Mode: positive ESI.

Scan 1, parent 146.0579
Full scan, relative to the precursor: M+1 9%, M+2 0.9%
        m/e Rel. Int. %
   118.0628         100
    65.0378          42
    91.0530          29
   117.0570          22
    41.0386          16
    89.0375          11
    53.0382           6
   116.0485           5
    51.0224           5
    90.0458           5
Composition C9H8NO+; not identified further. May be an in-source fragment. (p = 1.00). Observed at 353 s. Energy setting: 20.
Peak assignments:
m/z 41.0386 C3H5+
m/z 51.0224 C4H3+ (C5H5NO lost)
m/z 53.0382 C4H5+ (C5H3NO lost)
m/z 65.0378 C5H5+ (C4H3NO lost)
m/z 89.0375 C7H5+ (C2H3NO lost)
m/z 91.0530 C7H7+ (C2HNO lost)
m/z 116.0485 C8H6N+ (CH2O lost)
m/z 118.0628 C8H8N+ (CO lost)

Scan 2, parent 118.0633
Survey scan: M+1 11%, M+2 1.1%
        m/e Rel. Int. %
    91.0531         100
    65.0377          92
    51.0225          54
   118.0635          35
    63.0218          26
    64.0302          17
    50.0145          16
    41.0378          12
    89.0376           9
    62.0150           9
Composition C8H8N+; not identified further. Class: Indoles and derivatives. May be an in-source fragment. (p = 1.00). Observed at 358 s. Energy setting: 20.
Peak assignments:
m/z 41.0378 C3H5+ (C5H3N lost)
m/z 51.0225 C4H3+ (C4H5N lost)
m/z 63.0218 C5H3+ (C3H5N lost)
m/z 65.0377 C5H5+ (C3H3N lost)
m/z 89.0376 C7H5+ (CH3N lost)
m/z 91.0531 C7H7+ (HCN lost)
m/z 118.0635 C8H8N+ precursor

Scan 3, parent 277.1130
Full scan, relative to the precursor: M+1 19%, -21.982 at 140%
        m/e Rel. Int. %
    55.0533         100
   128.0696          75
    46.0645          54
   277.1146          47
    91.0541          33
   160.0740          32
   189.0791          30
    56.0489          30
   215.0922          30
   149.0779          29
Composition C12H18N2NaO4+; not identified further. This ion alone may not settle the call. (p = 0.91). Observed at 361 s. Energy setting: 20.
Peak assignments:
m/z 46.0645 C2H8N+
m/z 55.0533 C4H7+
m/z 56.0489 C3H6N+
m/z 91.0541 C7H7+
m/z 128.0696 C6H10NO2+
m/z 277.1146 C12H18N2NaO4+ precursor

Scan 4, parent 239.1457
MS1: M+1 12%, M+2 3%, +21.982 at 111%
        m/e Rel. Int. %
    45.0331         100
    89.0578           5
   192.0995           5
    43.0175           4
Likely formula C10H22O6 ([M+H]+, ion C10H23O6+). (p = 0.94). Observed at 348 s. Energy setting: 20.
Ranked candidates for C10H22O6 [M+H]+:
pentaethylene glycol, OCCOCCOCCOCCOCCO 0.24
none of these 0.76
Peak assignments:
m/z 45.0331 C2H5O+
m/z 89.0578 C4H9O2+

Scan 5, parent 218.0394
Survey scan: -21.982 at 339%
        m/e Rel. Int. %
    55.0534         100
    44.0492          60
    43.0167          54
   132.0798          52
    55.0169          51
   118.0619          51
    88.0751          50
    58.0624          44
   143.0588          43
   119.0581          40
Likely formula C9H9NO4 ([M+Na]+, ion C9H9NNaO4+). This ion alone may not settle the call. (p = 0.90). Observed at 349 s. Energy setting: 20.
Peak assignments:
m/z 43.0167 C2H3O+
m/z 44.0492 C2H6N+
m/z 55.0534 C4H7+
m/z 118.0619 C6H9NNa+ (C3O4 lost)

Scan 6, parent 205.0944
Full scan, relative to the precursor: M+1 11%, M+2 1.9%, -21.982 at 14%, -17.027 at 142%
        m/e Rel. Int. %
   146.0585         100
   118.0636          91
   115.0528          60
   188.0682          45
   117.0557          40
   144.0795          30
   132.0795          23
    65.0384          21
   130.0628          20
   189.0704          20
Composition C11H13N2O2+; not identified further. Class: Indoles and derivatives. (p = 1.00). Observed at 352 s. Energy setting: 20.
Peak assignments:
m/z 65.0384 C5H5+
m/z 115.0528 C9H7+ (C2H6N2O2 lost)
m/z 118.0636 C8H8N+ (C3H5NO2 lost)
m/z 130.0628 C9H8N+ (C2H5NO2 lost)
m/z 132.0795 C9H10N+ (C2H3NO2 lost)
m/z 144.0795 C10H10N+ (CH3NO2 lost)
m/z 146.0585 C9H8NO+ (C2H5NO lost)
m/z 188.0682 C11H10NO2+ (NH3 lost)

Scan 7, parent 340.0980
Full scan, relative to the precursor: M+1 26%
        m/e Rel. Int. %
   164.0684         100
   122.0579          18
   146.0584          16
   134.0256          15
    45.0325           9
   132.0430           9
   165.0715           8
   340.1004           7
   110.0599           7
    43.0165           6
Likely formula C15H17NO8 ([M+H]+, ion C15H18NO8+). Class: Organooxygen compounds. (p = 0.93). Observed at 365 s. Energy setting: 20.
Ranked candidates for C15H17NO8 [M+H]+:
O=C1CCc2cc(OC3OC(C(=O)O)C(O)C(O)C3O)ccc2N1 0.18
C=CC(=O)Nc1ccc(OC2OC(C(=O)O)C(O)C(O)C2O)cc1 0.06
O=C1CCc2ccc(OC3OC(C(=O)O)C(O)C(O)C3O)cc2N1 (in silico) 0.03
none of these 0.73
Peak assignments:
m/z 43.0165 C2H3O+
m/z 45.0325 C2H5O+
m/z 110.0599 C6H8NO+
m/z 122.0579 C7H8NO+
m/z 132.0430 C8H6NO+
m/z 146.0584 C9H8NO+
m/z 164.0684 C9H10NO2+
m/z 340.1004 C15H18NO8+ precursor

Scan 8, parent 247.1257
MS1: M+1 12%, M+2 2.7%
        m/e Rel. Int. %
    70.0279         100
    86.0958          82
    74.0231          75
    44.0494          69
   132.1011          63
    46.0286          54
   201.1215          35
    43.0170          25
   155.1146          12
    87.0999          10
Likely formula C10H18N2O5 ([M+H]+, ion C10H19N2O5+). (p = 0.98). Observed at 351 s. Energy setting: 20.
Ranked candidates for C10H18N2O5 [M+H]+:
beta-Aspartylleucine, CC(C)CC(NC(=O)CC(N)C(=O)O)C(=O)O 0.35
none of these 0.65
Peak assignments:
m/z 43.0170 C2H3O+
m/z 44.0494 C2H6N+
m/z 46.0286 CH4NO+
m/z 70.0279 C3H4NO+
m/z 74.0231 C2H4NO2+
m/z 86.0958 C5H12N+
m/z 132.1011 C6H14NO2+
m/z 201.1215 C9H17N2O3+ (CH2O2 lost)

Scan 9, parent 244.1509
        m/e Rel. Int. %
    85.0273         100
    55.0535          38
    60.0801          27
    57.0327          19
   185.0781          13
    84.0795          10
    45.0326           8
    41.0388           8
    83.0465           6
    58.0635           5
Composition C12H22NO4+; not identified further. Class: Fatty Acyls. (p = 0.99). Observed at 354 s. Energy setting: 20.
Peak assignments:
m/z 41.0388 C3H5+
m/z 45.0326 C2H5O+
m/z 55.0535 C4H7+
m/z 57.0327 C3H5O+
m/z 58.0635 C3H8N+
m/z 60.0801 C3H10N+
m/z 84.0795 C5H10N+
m/z 85.0273 C4H5O2+
m/z 185.0781 C9H13O4+ (C3H9N lost)

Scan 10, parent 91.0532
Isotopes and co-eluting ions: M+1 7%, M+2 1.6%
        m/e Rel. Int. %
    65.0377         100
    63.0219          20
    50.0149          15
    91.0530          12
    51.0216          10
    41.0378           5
Composition C7H7+; not identified further. (p = 0.99). Observed at 354 s. Energy setting: 20.
Peak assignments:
m/z 41.0378 C3H5+ (C4H2 lost)
m/z 51.0216 C4H3+ (C3H4 lost)
m/z 63.0219 C5H3+ (C2H4 lost)
m/z 65.0377 C5H5+ (C2H2 lost)
m/z 91.0530 C7H7+ precursor

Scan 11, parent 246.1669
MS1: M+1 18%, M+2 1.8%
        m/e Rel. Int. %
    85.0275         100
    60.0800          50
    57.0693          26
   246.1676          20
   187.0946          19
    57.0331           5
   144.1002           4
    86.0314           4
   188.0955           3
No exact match. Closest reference: CAR 4:0 ([M]+ 232.1543), shifted by +14.0157 (+CH2). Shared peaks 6, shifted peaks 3. That gives C12H24NO4+. Reads as one more CH2 (methylated form or homolog). Observed at 368 s. Energy setting: 20.
Peak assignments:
m/z 57.0331 C3H5O+
m/z 57.0693 C4H9+
m/z 60.0800 C3H10N+
m/z 85.0275 C4H5O2+
m/z 144.1002 C7H14NO2+
m/z 187.0946 C9H15O4+ (C3H9N lost)
m/z 246.1676 C12H24NO4+ precursor

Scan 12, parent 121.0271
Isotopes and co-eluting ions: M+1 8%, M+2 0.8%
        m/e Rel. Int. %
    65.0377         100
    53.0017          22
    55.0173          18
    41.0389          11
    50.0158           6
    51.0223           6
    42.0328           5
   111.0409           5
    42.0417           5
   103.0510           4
Composition C7H5O2+; not identified further. (p = 1.00). Observed at 367 s. Energy setting: 20.
Peak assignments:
m/z 51.0223 C4H3+ (C3H2O2 lost)
m/z 53.0017 C3HO+ (C4H4O lost)
m/z 55.0173 C3H3O+ (C4H2O lost)
m/z 65.0377 C5H5+ (C2O2 lost)

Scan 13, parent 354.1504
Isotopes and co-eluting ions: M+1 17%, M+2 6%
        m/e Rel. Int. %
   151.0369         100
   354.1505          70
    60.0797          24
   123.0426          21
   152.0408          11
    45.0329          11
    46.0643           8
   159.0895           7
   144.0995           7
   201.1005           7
Composition C17H24NO7+; not identified further. (p = 0.96). Observed at 363 s. Energy setting: 20.
Peak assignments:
m/z 45.0329 C2H5O+
m/z 46.0643 C2H8N+
m/z 60.0797 C3H10N+
m/z 123.0426 C7H7O2+
m/z 144.0995 C7H14NO2+
m/z 151.0369 C8H7O3+
m/z 354.1505 C17H24NO7+ precursor

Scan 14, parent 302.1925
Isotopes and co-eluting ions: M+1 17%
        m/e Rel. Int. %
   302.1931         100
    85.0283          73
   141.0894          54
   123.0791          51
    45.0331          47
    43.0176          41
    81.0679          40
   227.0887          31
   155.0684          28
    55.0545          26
[M+H]+ of CAR 8:1;O, C15H27NO5 (rule-based lipid annotation). Observed at 358 s. Energy setting: 20.
Peak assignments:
m/z 43.0176 C2H3O+
m/z 45.0331 C2H5O+
m/z 55.0545 C4H7+
m/z 81.0679 C6H9+
m/z 85.0283 C4H5O2+
m/z 123.0791 C8H11O+
m/z 141.0894 C8H13O2+
m/z 155.0684 C8H11O3+
m/z 302.1931 C15H28NO5+ precursor

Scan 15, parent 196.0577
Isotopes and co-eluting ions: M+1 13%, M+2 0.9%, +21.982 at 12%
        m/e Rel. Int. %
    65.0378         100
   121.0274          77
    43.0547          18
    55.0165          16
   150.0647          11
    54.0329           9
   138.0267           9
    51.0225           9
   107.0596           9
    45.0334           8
Composition C9H10NO4+; not identified further. (p = 1.00). Observed at 367 s. Energy setting: 20.
Peak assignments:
m/z 43.0547 C3H7+
m/z 45.0334 C2H5O+
m/z 51.0225 C4H3+
m/z 54.0329 C3H4N+
m/z 55.0165 C3H3O+
m/z 65.0378 C5H5+
m/z 121.0274 C7H5O2+ (C2H5NO2 lost)

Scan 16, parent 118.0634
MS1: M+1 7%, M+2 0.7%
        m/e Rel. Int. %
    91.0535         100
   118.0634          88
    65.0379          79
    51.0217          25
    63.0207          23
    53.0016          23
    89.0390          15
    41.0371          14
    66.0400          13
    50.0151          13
Composition C8H8N+; not identified further. Class: Indoles and derivatives. May be an in-source fragment. (p = 1.00). Observed at 353 s. Energy setting: 20.
Peak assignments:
m/z 41.0371 C3H5+ (C5H3N lost)
m/z 51.0217 C4H3+ (C4H5N lost)
m/z 65.0379 C5H5+ (C3H3N lost)
m/z 89.0390 C7H5+ (CH3N lost)
m/z 91.0535 C7H7+ (HCN lost)

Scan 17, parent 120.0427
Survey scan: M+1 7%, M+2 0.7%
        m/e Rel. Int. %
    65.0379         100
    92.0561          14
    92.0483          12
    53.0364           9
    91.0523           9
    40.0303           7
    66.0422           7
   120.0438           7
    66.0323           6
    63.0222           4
Composition C7H6NO+; not identified further. May be an in-source fragment. (p = 0.96). Observed at 360 s. Energy setting: 20.
Peak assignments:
m/z 53.0364 C4H5+ (C3HNO lost)
m/z 63.0222 C5H3+ (C2H3NO lost)
m/z 65.0379 C5H5+ (C2HNO lost)
m/z 66.0323 C4H4N+ (C3H2O lost)
m/z 92.0483 C6H6N+ (CO lost)
m/z 120.0438 C7H6NO+ precursor

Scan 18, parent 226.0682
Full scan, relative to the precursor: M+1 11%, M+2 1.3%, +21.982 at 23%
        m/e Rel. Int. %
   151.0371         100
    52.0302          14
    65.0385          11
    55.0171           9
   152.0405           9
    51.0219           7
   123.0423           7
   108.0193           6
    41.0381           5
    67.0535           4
Composition C10H12NO5+; not identified further. Class: Carboxylic acids and derivatives. (p = 0.99). Observed at 371 s. Energy setting: 20.
Peak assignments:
m/z 41.0381 C3H5+
m/z 51.0219 C4H3+
m/z 55.0171 C3H3O+
m/z 65.0385 C5H5+
m/z 67.0535 C5H7+
m/z 123.0423 C7H7O2+
m/z 151.0371 C8H7O3+ (C2H5NO2 lost)

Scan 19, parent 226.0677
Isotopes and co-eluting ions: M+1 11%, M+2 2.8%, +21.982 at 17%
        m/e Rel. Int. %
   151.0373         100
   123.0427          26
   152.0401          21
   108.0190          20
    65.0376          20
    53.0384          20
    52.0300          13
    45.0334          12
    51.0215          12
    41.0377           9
Composition C10H12NO5+; not identified further. (p = 0.99). Observed at 370 s. Energy setting: 20.
Peak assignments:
m/z 41.0377 C3H5+
m/z 45.0334 C2H5O+
m/z 51.0215 C4H3+
m/z 53.0384 C4H5+
m/z 65.0376 C5H5+
m/z 123.0427 C7H7O2+
m/z 151.0373 C8H7O3+ (C2H5NO2 lost)

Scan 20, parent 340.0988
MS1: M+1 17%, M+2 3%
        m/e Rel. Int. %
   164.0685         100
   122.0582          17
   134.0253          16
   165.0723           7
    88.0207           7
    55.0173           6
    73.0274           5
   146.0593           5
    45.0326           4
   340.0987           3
Likely formula C15H17NO8 ([M+H]+, ion C15H18NO8+). Class: Organooxygen compounds. (p = 0.96). Observed at 366 s. Energy setting: 20.
Ranked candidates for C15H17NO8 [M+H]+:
O=C1CCc2cc(OC3OC(C(=O)O)C(O)C(O)C3O)ccc2N1 0.18
C=CC(=O)Nc1ccc(OC2OC(C(=O)O)C(O)C(O)C2O)cc1 0.06
O=C1CCc2ccc(OC3OC(C(=O)O)C(O)C(O)C3O)cc2N1 (in silico) 0.03
none of these 0.73
Peak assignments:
m/z 45.0326 C2H5O+
m/z 55.0173 C3H3O+
m/z 73.0274 C3H5O2+
m/z 122.0582 C7H8NO+
m/z 146.0593 C9H8NO+
m/z 164.0685 C9H10NO2+
m/z 340.0987 C15H18NO8+ precursor

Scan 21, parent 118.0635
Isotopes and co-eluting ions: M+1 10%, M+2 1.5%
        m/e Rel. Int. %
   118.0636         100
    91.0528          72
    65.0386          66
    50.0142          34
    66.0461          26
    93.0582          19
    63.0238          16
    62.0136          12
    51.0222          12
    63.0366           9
Composition C8H8N+; not identified further. (p = 1.00). Observed at 353 s. Energy setting: 20.
Peak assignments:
m/z 51.0222 C4H3+ (C4H5N lost)
m/z 63.0238 C5H3+ (C3H5N lost)
m/z 65.0386 C5H5+ (C3H3N lost)
m/z 91.0528 C7H7+ (HCN lost)
m/z 118.0636 C8H8N+ precursor

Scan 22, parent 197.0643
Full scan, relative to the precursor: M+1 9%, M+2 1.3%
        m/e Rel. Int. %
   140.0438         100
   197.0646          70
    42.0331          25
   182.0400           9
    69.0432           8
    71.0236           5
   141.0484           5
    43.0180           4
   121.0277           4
Composition C7H9N4O3+; not identified further. Class: Imidazopyrimidines. (p = 1.00). Observed at 347 s. Energy setting: 20.
Peak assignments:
m/z 42.0331 C2H4N+
m/z 43.0180 C2H3O+
m/z 69.0432 C3H5N2+
m/z 71.0236 C2H3N2O+
m/z 140.0438 C5H6N3O2+ (C2H3NO lost)
m/z 197.0646 C7H9N4O3+ precursor

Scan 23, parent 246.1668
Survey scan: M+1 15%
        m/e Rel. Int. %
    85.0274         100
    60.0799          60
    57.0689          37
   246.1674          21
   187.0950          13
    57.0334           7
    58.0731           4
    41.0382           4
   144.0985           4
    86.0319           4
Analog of CAR 4:0; mass difference +14.0157, +CH2. (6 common, 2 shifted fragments) Formula C12H23NO4, [M+H]+. Probably one more CH2 (methylated form or homolog); the site is not known. The scaffold is a hypothesis. Observed at 366 s. Energy setting: 20.
Peak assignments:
m/z 41.0382 C3H5+
m/z 57.0334 C3H5O+
m/z 57.0689 C4H9+
m/z 60.0799 C3H10N+
m/z 85.0274 C4H5O2+
m/z 246.1674 C12H24NO4+ precursor

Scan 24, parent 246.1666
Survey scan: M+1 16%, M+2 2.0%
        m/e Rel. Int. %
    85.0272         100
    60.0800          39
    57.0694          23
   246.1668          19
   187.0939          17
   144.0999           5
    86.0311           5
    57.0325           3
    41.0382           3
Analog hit: CAR 4:0 | [M]+ | delta +14.0157 | +CH2. 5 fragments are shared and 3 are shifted. That gives C12H24NO4+. Likely change: one more CH2 (methylated form or homolog). Observed at 368 s. Energy setting: 20.
Peak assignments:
m/z 41.0382 C3H5+
m/z 57.0325 C3H5O+
m/z 57.0694 C4H9+
m/z 60.0800 C3H10N+
m/z 85.0272 C4H5O2+
m/z 144.0999 C7H14NO2+
m/z 187.0939 C9H15O4+ (C3H9N lost)
m/z 246.1668 C12H24NO4+ precursor

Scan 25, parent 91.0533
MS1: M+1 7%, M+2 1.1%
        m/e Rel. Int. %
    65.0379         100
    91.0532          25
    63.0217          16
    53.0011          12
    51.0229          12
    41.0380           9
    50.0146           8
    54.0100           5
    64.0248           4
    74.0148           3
Composition C7H7+; not identified further. May be an in-source fragment. (p = 0.97). Observed at 354 s. Energy setting: 20.
Peak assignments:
m/z 41.0380 C3H5+ (C4H2 lost)
m/z 51.0229 C4H3+ (C3H4 lost)
m/z 63.0217 C5H3+ (C2H4 lost)
m/z 65.0379 C5H5+ (C2H2 lost)
m/z 91.0532 C7H7+ precursor

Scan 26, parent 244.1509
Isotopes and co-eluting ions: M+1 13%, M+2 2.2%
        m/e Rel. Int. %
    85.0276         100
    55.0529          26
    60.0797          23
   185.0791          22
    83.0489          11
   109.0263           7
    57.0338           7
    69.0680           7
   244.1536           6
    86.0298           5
Composition C12H22NO4+; not identified further. Class: Fatty Acyls. (p = 0.99). Observed at 355 s. Energy setting: 20.
Peak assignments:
m/z 55.0529 C4H7+
m/z 57.0338 C3H5O+
m/z 60.0797 C3H10N+
m/z 69.0680 C5H9+
m/z 83.0489 C5H7O+
m/z 85.0276 C4H5O2+
m/z 109.0263 C6H5O2+
m/z 185.0791 C9H13O4+ (C3H9N lost)
m/z 244.1536 C12H22NO4+ precursor

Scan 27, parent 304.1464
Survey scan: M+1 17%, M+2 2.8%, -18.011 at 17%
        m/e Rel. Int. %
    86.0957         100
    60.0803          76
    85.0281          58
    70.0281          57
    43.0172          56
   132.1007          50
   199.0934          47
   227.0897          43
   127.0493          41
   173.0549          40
Likely formula C12H21N3O6 ([M+H]+, ion C12H22N3O6+). (p = 0.96). Observed at 348 s. Energy setting: 20.
Peak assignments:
m/z 43.0172 C2H3O+
m/z 60.0803 C3H10N+
m/z 70.0281 C3H4NO+
m/z 85.0281 C4H5O2+
m/z 86.0957 C5H12N+
m/z 127.0493 C5H7N2O2+
m/z 132.1007 C6H14NO2+
m/z 173.0549 C6H9N2O4+
m/z 227.0897 C11H15O5+ (CH7N3O lost)

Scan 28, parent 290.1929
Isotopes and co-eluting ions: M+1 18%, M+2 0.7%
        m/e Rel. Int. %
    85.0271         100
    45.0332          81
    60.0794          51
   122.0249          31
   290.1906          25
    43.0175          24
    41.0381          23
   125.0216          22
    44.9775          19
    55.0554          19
Lipid: CAR 7:0;O (C14H27NO5, [M+H]+). Observed at 371 s. Energy setting: 20.
Peak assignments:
m/z 41.0381 C3H5+
m/z 43.0175 C2H3O+
m/z 45.0332 C2H5O+
m/z 55.0554 C4H7+
m/z 60.0794 C3H10N+
m/z 85.0271 C4H5O2+
m/z 122.0249 C6H4NO2+
m/z 125.0216 C6H5O3+

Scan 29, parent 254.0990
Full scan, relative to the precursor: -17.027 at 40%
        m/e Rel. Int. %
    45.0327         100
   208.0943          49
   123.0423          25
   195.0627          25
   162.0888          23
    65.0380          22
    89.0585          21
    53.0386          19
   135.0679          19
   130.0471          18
Likely formula C12H15NO5 ([M+H]+, ion C12H16NO5+). Class: Carboxylic acids and derivatives. (p = 0.94). Observed at 350 s. Energy setting: 20.
Peak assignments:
m/z 45.0327 C2H5O+
m/z 53.0386 C4H5+
m/z 65.0380 C5H5+
m/z 89.0585 C4H9O2+
m/z 123.0423 C7H7O2+
m/z 162.0888 C10H12NO+ (C2H4O4 lost)
m/z 195.0627 C10H11O4+ (C2H5NO lost)
m/z 208.0943 C11H14NO3+ (CH2O2 lost)

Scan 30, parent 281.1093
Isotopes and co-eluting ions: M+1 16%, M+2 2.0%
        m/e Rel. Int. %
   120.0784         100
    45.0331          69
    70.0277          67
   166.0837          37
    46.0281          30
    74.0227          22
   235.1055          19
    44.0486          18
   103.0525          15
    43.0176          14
Likely formula C13H16N2O5 ([M+H]+, ion C13H17N2O5+). (p = 0.98). Observed at 367 s. Energy setting: 20.
Ranked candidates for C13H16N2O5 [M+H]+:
beta-aspartyl-phenylalanine, NC(CC(=O)NC(Cc1ccccc1)C(=O)O)C(=O)O 0.45
none of these 0.55
Peak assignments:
m/z 43.0176 C2H3O+
m/z 44.0486 C2H6N+
m/z 45.0331 C2H5O+
m/z 46.0281 CH4NO+
m/z 70.0277 C3H4NO+
m/z 74.0227 C2H4NO2+
m/z 103.0525 C8H7+
m/z 120.0784 C8H10N+
m/z 166.0837 C9H12NO2+
m/z 235.1055 C12H15N2O3+ (CH2O2 lost)

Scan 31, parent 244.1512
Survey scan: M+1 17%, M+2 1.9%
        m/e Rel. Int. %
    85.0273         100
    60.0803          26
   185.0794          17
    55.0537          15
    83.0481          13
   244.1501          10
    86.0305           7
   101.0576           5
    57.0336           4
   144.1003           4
Composition C12H22NO4+; not identified further. (p = 0.99). Observed at 356 s. Energy setting: 20.
Peak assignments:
m/z 55.0537 C4H7+
m/z 57.0336 C3H5O+
m/z 60.0803 C3H10N+
m/z 83.0481 C5H7O+
m/z 85.0273 C4H5O2+
m/z 101.0576 C5H9O2+
m/z 144.1003 C7H14NO2+
m/z 185.0794 C9H13O4+ (C3H9N lost)

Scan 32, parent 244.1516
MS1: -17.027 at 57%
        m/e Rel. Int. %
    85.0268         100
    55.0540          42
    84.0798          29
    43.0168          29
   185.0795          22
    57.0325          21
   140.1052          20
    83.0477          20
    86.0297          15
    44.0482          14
Lipid: CAR 5:1 (C12H21NO4, [M+H]+). Observed at 353 s. Energy setting: 20.
Peak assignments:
m/z 43.0168 C2H3O+
m/z 44.0482 C2H6N+
m/z 55.0540 C4H7+
m/z 57.0325 C3H5O+
m/z 83.0477 C5H7O+
m/z 84.0798 C5H10N+
m/z 85.0268 C4H5O2+
m/z 140.1052 C8H14NO+
m/z 185.0795 C9H13O4+ (C3H9N lost)

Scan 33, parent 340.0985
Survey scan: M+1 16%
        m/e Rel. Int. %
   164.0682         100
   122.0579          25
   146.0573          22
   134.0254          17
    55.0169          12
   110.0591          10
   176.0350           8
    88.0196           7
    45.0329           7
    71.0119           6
Likely formula C15H17NO8 ([M+H]+, ion C15H18NO8+). Class: Organooxygen compounds. (p = 0.94). Observed at 366 s. Energy setting: 20.
Ranked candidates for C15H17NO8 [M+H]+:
O=C1CCc2cc(OC3OC(C(=O)O)C(O)C(O)C3O)ccc2N1 0.18
C=CC(=O)Nc1ccc(OC2OC(C(=O)O)C(O)C(O)C2O)cc1 0.06
O=C1CCc2ccc(OC3OC(C(=O)O)C(O)C(O)C3O)cc2N1 (in silico) 0.03
none of these 0.73
Peak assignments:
m/z 45.0329 C2H5O+
m/z 55.0169 C3H3O+
m/z 71.0119 C3H3O2+
m/z 110.0591 C6H8NO+
m/z 122.0579 C7H8NO+
m/z 164.0682 C9H10NO2+
m/z 176.0350 C9H6NO3+

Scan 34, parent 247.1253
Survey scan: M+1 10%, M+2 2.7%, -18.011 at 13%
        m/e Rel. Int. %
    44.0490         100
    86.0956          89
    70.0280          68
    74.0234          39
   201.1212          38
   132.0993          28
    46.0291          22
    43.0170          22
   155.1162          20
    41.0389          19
Likely formula C10H18N2O5 ([M+H]+, ion C10H19N2O5+). (p = 0.96). Observed at 350 s. Energy setting: 20.
Ranked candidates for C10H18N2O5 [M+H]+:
beta-Aspartylleucine, CC(C)CC(NC(=O)CC(N)C(=O)O)C(=O)O 0.35
none of these 0.65
Peak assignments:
m/z 41.0389 C3H5+
m/z 43.0170 C2H3O+
m/z 44.0490 C2H6N+
m/z 46.0291 CH4NO+
m/z 70.0280 C3H4NO+
m/z 74.0234 C2H4NO2+
m/z 86.0956 C5H12N+
m/z 155.1162 C8H15N2O+ (C2H4O4 lost)
m/z 201.1212 C9H17N2O3+ (CH2O2 lost)

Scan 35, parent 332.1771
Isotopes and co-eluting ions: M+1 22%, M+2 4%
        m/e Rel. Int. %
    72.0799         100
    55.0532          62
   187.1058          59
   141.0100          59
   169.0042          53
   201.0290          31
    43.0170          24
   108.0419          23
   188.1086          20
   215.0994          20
Likely formula C14H25N3O6 ([M+H]+, ion C14H26N3O6+). (p = 0.90). Observed at 361 s. Energy setting: 20.
Peak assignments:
m/z 43.0170 C2H3O+
m/z 55.0532 C4H7+
m/z 72.0799 C4H10N+
m/z 187.1058 C8H15N2O3+
m/z 215.0994 C9H15N2O4+

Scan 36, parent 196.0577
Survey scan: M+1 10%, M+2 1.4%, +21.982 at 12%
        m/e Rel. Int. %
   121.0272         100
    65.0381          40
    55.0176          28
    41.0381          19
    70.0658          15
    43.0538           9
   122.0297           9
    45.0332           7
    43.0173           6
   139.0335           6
Composition C9H10NO4+; not identified further. (p = 1.00). Observed at 367 s. Energy setting: 20.
Peak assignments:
m/z 41.0381 C3H5+
m/z 43.0173 C2H3O+
m/z 43.0538 C3H7+
m/z 45.0332 C2H5O+
m/z 55.0176 C3H3O+
m/z 65.0381 C5H5+
m/z 121.0272 C7H5O2+ (C2H5NO2 lost)

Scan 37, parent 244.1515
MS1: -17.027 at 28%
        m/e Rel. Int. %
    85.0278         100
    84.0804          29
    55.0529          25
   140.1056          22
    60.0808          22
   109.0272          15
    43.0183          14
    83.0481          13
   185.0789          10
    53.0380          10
Lipid: CAR 5:1 (C12H21NO4, [M+H]+). Observed at 354 s. Energy setting: 20.
Peak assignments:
m/z 43.0183 C2H3O+
m/z 53.0380 C4H5+
m/z 55.0529 C4H7+
m/z 60.0808 C3H10N+
m/z 83.0481 C5H7O+
m/z 84.0804 C5H10N+
m/z 85.0278 C4H5O2+
m/z 109.0272 C6H5O2+
m/z 140.1056 C8H14NO+
m/z 185.0789 C9H13O4+ (C3H9N lost)

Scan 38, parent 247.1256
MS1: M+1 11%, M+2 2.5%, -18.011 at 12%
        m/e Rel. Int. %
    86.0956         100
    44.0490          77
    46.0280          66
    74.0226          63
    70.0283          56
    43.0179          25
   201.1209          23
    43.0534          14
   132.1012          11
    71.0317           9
Likely formula C10H18N2O5 ([M+H]+, ion C10H19N2O5+). (p = 0.97). Observed at 350 s. Energy setting: 20.
Ranked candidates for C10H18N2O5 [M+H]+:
beta-Aspartylleucine, CC(C)CC(NC(=O)CC(N)C(=O)O)C(=O)O 0.35
none of these 0.65
Peak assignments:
m/z 43.0179 C2H3O+
m/z 43.0534 C3H7+
m/z 44.0490 C2H6N+
m/z 46.0280 CH4NO+
m/z 70.0283 C3H4NO+
m/z 74.0226 C2H4NO2+
m/z 86.0956 C5H12N+
m/z 132.1012 C6H14NO2+
m/z 201.1209 C9H17N2O3+ (CH2O2 lost)

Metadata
Organism or sample type: Homo sapiens
Mass spectrometer: Bruker TIMS tof MS
Extract: FASP filtrate
Material: urine
Sample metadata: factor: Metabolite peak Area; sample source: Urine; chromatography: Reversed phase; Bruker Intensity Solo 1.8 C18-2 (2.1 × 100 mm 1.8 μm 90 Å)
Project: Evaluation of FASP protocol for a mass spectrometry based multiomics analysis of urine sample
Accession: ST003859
